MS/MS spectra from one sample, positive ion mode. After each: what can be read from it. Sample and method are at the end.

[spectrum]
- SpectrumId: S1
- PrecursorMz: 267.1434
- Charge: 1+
[73.0286,100] = C3H5O2+
[80.9479,9]
[87.0440,7] = C4H7O2+
[89.0597,75] = C4H9O2+
[98.9842,11]
[133.0859,37] = C6H13O3+
[177.1118,4] = C8H17O4+ loss of C3H6O3
[184.0243,12]
[195.1229,13] = C8H19O5+ loss of C3H4O2
[223.1174,5] = C9H19O6+ loss of C2H4O
[226.0355,6]
[239.1483,8] = C10H23O6+ loss of CO
Annotation: Ion C11H23O7+, likely [M+H]+ of C11H22O7; structure open. Elutes at 5.7 min.
Structure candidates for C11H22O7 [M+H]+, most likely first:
O=COCCOCCOCCOCCOCCO (in silico), p=21%
not listed, p=79%

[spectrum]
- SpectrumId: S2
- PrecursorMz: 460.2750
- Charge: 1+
[73.0286,71] = C3H5O2+
[80.9478,8]
[82.9451,4]
[87.0440,6] = C4H7O2+
[89.0597,100] = C4H9O2+
[133.0859,66] = C6H13O3+
[177.1120,16] = C8H17O4+
[205.1069,5] = C9H17O5+
[415.2534,8] = C18H39O10+ loss of CH3NO
Annotation: Ion C19H42NO11+, likely [M+NH4]+ of C19H38O11; structure open. Class: Carboxylic acids and derivatives. Elutes at 5.8 min.
Structure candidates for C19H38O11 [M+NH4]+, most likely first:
O=COCCOCCOCCOCCOCCOCCOCCOCCOCCO (in silico), p=21%
not listed, p=79%

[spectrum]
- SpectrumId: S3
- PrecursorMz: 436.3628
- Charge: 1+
[57.0703,31] = C4H9+
[71.0858,27] = C5H11+
[73.0286,79] = C3H5O2+
[80.9480,17]
[82.9451,4]
[85.1013,20] = C6H13+
[89.0597,100]
[133.0860,49]
[151.0971,7] = C6H15O4+
[177.1114,5]
[195.1226,65] = C8H19O5+
[223.1165,5] = C9H19O6+
[391.3416,17] = C22H47O5+ loss of CH3NO
Annotation: Ion C23H50NO6+, likely [M+NH4]+ of C23H46O6; structure open. Class: Carboxylic acids and derivatives. Elutes at 5.8 min.
Structure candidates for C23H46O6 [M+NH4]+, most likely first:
CCCCCCCCCCCCCCOCCOCCOCCOCCOC=O (in silico), p=21%
not listed, p=79%

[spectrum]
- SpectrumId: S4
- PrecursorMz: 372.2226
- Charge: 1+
[73.0286,65] = C3H5O2+
[87.0442,5] = C4H7O2+
[89.0597,100] = C4H9O2+
[133.0858,65] = C6H13O3+
[177.1121,15] = C8H17O4+
[283.1749,5] = C12H27O7+ loss of C3H7NO2
[327.2009,25] = C14H31O8+ loss of CH3NO
[355.1964,4] = C15H31O9+ loss of NH3
Annotation: Ion C15H34NO9+, likely [M+NH4]+ of C15H30O9; structure open. Elutes at 5.8 min.
Structure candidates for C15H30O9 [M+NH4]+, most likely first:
O=COCCOCCOCCOCCOCCOCCOCCO (in silico), p=22%
O=C(O)CCOCCOCCOCCOCCOCCOCCO, p=5%
not listed, p=73%

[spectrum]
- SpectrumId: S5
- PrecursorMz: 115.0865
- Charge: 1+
[55.0547,4] = C4H7+ loss of CH4N2O
[56.0499,30] = C3H6N+ loss of C2H5NO
[59.0608,41] = C2H7N2+ loss of C3H4O
[60.0448,11] = C2H6NO+ loss of C3H5N
[67.0294,9] = C3H3N2+ loss of C2H8O
[70.0654,11] = C4H8N+ loss of CH3NO
[71.0294,8]
[72.0810,30] = C4H10N+ loss of HNCO
[73.0763,100] = C3H9N2+ loss of C2H2O
[74.0603,17] = C3H8NO+ loss of C2H3N
[74.0966,8]
[115.0865,12] = C5H11N2O+ (precursor)
Annotation: Ion C5H11N2O+, likely [M+H]+ of C5H10N2O; structure open. Elutes at 5.9 min.
Structure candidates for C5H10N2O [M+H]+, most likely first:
N-(1-aminopropylidene)acetamide, CCC(N)=NC(C)=O, p=6%
N-ethanimidoyl-N-methylacetamide, CC(=N)N(C)C(C)=O, p=5%
not listed, p=89%

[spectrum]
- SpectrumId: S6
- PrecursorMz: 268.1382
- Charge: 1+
[73.0286,100] = C3H5O2+
[89.0597,30] = C4H9O2+
[98.9841,6]
[133.0859,13] = C6H13O3+
[195.1227,22] = C8H19O5+ loss of C2H3NO2
[223.1175,7] = C9H19O6+ loss of CH3NO
Annotation: Ion C10H22NO7+, likely [M+NH4]+ of C10H18O7; structure open. Elutes at 5.9 min.
Structure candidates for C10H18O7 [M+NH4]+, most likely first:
2-[2-[2-(2-formyloxyethoxy)ethoxy]ethoxy]ethyl formate, O=COCCOCCOCCOCCOC=O, p=44%
O=CC(=O)OCCOCCOCCOCCO (in silico), p=6%
not listed, p=50%

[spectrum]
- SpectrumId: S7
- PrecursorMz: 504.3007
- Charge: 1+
[73.0286,100] = C3H5O2+
[87.0442,8] = C4H7O2+
[89.0597,100] = C4H9O2+
[133.0860,61] = C6H13O3+
[177.1120,16] = C8H17O4+
Annotation: Ion C21H46NO12+, likely [M+NH4]+ of C21H42O12; structure open. Elutes at 5.9 min.

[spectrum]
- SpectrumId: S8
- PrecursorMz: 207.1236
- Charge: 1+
[73.0289,4]
[73.0653,5] = C4H9O+
[80.9479,12]
[83.0605,16] = C4H7N2+
[84.0446,5] = C4H6NO+
[87.0442,6]
[89.0601,6]
[115.9640,36]
[124.0869,31] = C6H10N3+ loss of C4H5NO
[133.9746,14]
[148.0868,26] = C8H10N3+ loss of C2H5NO
[149.0711,17] = C8H9N2O+ loss of C2H6N2
[165.1136,100] = C8H13N4+ loss of C2H2O
[166.0975,35] = C8H12N3O+ loss of C2H3N
[190.0980,7] = C10H12N3O+ loss of NH3
[207.1248,31] = C10H15N4O+ (precursor)
Annotation: Ion formula C10H15N4O+; adduct and structure open. Elutes at 6.0 min.

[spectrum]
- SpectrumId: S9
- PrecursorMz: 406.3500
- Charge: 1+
[57.0705,15] = C4H9+
[71.0860,16] = C5H11+
[73.0287,100] = C3H5O2+
[80.9481,14]
[89.0597,36]
[151.0967,42] = C6H15O4+
[179.0923,8] = C7H15O5+
Annotation: Ion C22H48NO5+, likely [M+NH4]+ of C22H44O5; structure open. Elutes at 6.0 min.
Structure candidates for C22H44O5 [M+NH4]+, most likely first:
CCCCCCCCCCCCCCCOCCOCCOCCOC=O (in silico), p=16%
not listed, p=84%

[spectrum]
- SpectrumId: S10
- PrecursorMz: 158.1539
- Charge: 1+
[57.0704,8] = C4H9+
[58.0656,4] = C3H8N+
[59.0609,9]
[60.0449,3] = C2H6NO+ loss of C7H14
[71.0607,2]
[72.0809,3] = C4H10N+ loss of C5H10O
[74.0604,3] = C3H8NO+ loss of C6H12
[85.0395,3]
[90.9764,19]
[97.0646,4]
[98.0600,2]
[98.0961,3] = C6H12N+ loss of C3H8O
[99.0552,9]
[99.0805,11] = C6H11O+ loss of C3H9N
[99.0917,3]
[100.0758,15] = C5H10NO+ loss of C4H10
[102.0913,39] = C5H12NO+ loss of C4H8
[112.1125,3] = C7H14N+ loss of C2H6O
[116.0452,3]
[117.9593,9]
[128.0710,3]
[158.1540,100] = C9H20NO+ (precursor)
Annotation: Ion formula C9H20NO+; adduct and structure open. Elutes at 6.0 min.
Structure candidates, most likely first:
4-(tert-butylamino)pentan-2-one, CC(=O)CC(C)NC(C)(C)C as [M+H]+, p=5%
trimethyl-(4-methyl-2-oxopentyl)azanium, CC(C)CC(=O)C[N+](C)(C)C as [M]+, p=5%
not listed, p=90%

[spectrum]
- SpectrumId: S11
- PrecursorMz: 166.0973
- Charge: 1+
[83.0603,4] = C4H7N2+ loss of C4H5NO
[84.0444,11] = C4H6NO+ loss of C4H6N2
[124.0868,100] = C6H10N3+ loss of C2H2O
[125.0709,11] = C6H9N2O+ loss of C2H3N
[125.0822,6]
[148.0866,5] = C8H10N3+ loss of H2O
[149.0710,11] = C8H9N2O+ loss of NH3
[166.0974,47] = C8H12N3O+ (precursor)
Annotation: Ion formula C8H12N3O+; adduct and structure open. Elutes at 6.1 min.

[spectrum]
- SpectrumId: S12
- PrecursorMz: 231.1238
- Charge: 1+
[66.0662,1]
[82.0653,5] = C5H8N+
[83.0604,8] = C4H7N2+
[107.0605,14] = C6H7N2+
[118.9486,1]
[120.9489,2]
[121.9566,1]
[121.9724,6]
[123.9722,6]
[124.0869,1] = C6H10N3+
[125.0707,4] = C6H9N2O+
[126.0548,1]
[136.9602,1]
[138.9598,1]
[148.0869,14] = C8H10N3+ loss of C4H5NO
[149.0711,8] = C8H9N2O+ loss of C4H6N2
[150.0659,22] = C7H8N3O+ loss of C5H7N
[165.9624,6]
[167.9620,7]
[189.1137,5] = C10H13N4+ loss of C2H2O
[190.0978,6] = C10H12N3O+ loss of C2H3N
[231.1239,100] = C12H15N4O+ (precursor)
Annotation: Ion C12H15N4O+, likely [M+H]+ of C12H14N4O; structure open. Elutes at 6.2 min.
Structure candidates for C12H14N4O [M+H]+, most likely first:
Cc1cc(-n2c(C)nc(C)cc2=O)nc(C)n1 (in silico), p=6%
Cc1cc(N2N=C(C3CC3)CC2=O)nc(C)n1, p=4%
not listed, p=90%

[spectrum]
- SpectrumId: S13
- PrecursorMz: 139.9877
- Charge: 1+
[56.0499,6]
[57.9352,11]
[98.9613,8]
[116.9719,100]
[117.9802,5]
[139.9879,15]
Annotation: Unassigned. Elutes at 6.2 min.

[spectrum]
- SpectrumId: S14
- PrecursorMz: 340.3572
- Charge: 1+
[57.0705,2] = C4H9+
[87.0442,11]
[88.0759,24] = C4H10NO+
[174.0902,2]
[340.3575,100] = C22H46NO+ (precursor)
Annotation: Ion formula C22H46NO+; adduct and structure open. Elutes at 6.3 min.
Structure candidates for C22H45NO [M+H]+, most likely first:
Docosanamide, CCCCCCCCCCCCCCCCCCCCCC(N)=O, p=28%
4-octadecylmorpholine, CCCCCCCCCCCCCCCCCCN1CCOCC1, p=8%
4-(16-methylheptadecyl)morpholine, CC(C)CCCCCCCCCCCCCCCN1CCOCC1, p=4%
not listed, p=60%

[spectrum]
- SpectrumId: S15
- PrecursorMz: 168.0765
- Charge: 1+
[59.0608,5] = C2H7N2+
[85.0398,4] = C3H5N2O+ loss of C4H5NO
[89.0598,14]
[125.0822,13]
[126.0661,28] = C5H8N3O+ loss of C2H2O
[127.0615,4]
[127.9674,4]
[150.0661,100] = C7H8N3O+ loss of H2O
[151.0963,6]
[168.0767,75] = C7H10N3O2+ (precursor)
Annotation: Ion formula C7H10N3O2+; adduct and structure open. Elutes at 6.3 min.

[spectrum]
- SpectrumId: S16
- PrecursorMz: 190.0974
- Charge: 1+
[66.0341,11] = C4H4N+
[84.0444,22] = C4H6NO+
[107.0603,48] = C6H7N2+ loss of C4H5NO
[118.9493,3]
[120.9485,2]
[120.9646,2]
[121.9571,2]
[121.9722,7]
[122.9643,8]
[122.9759,2]
[123.9719,12]
[125.0708,46] = C6H9N2O+ loss of C4H3N
[130.0241,2]
[138.9593,3]
[148.0871,12] = C8H10N3+ loss of C2H2O
[149.0709,3] = C8H9N2O+ loss of C2H3N
[149.0816,2]
[167.9624,3]
[190.0970,100] = C10H12N3O+ (precursor)
Annotation: Ion C10H12N3O+, likely [M+H]+ of C10H11N3O; structure open. Elutes at 6.4 min.
Structure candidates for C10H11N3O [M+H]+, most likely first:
Cc1cc(C)n2c(=O)cc(C)nc2n1 (in silico), p=20%
not listed, p=80%

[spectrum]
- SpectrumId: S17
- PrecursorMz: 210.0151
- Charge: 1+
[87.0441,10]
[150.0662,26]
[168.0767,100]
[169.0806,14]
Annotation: No annotation. Elutes at 6.4 min.

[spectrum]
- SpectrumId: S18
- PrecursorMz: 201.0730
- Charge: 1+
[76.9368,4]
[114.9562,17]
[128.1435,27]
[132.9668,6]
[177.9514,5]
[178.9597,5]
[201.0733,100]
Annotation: Unknown. Elutes at 6.4 min.

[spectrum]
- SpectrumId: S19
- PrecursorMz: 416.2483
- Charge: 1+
[73.0286,90] = C3H5O2+
[87.0440,4] = C4H7O2+
[89.0597,100] = C4H9O2+
[133.0858,61] = C6H13O3+
[177.1122,18] = C8H17O4+
[205.1077,7] = C9H17O5+
[371.2274,19] = C16H35O9+ loss of CH3NO
Annotation: Ion C17H38NO10+, likely [M+NH4]+ of C17H34O10; structure open. Elutes at 6.5 min.
Structure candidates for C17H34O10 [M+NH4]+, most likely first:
O=COCCOCCOCCOCCOCCOCCOCCOCCO (in silico), p=21%
not listed, p=79%

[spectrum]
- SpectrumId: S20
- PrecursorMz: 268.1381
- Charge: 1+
[73.0286,100] = C3H5O2+
[87.0441,6] = C4H7O2+
[89.0598,25] = C4H9O2+
[98.9841,5]
[133.0858,12] = C6H13O3+
[195.1230,19] = C8H19O5+ loss of C2H3NO2
[223.1174,6] = C9H19O6+ loss of CH3NO
Annotation: Ion C10H22NO7+, likely [M+NH4]+ of C10H18O7; structure open. Class: Carboxylic acids and derivatives. Elutes at 6.5 min.
Structure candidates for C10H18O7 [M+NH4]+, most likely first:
2-[2-[2-(2-formyloxyethoxy)ethoxy]ethoxy]ethyl formate, O=COCCOCCOCCOCCOC=O, p=44%
O=CC(=O)OCCOCCOCCOCCO (in silico), p=6%
not listed, p=50%

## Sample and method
Source given for the study: environmental samples
Acquired on: Q Exactive
Preparation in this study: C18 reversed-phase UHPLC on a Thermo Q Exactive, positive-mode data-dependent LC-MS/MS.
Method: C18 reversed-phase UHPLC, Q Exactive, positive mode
Study: EMP 500 Metabolomics
Repository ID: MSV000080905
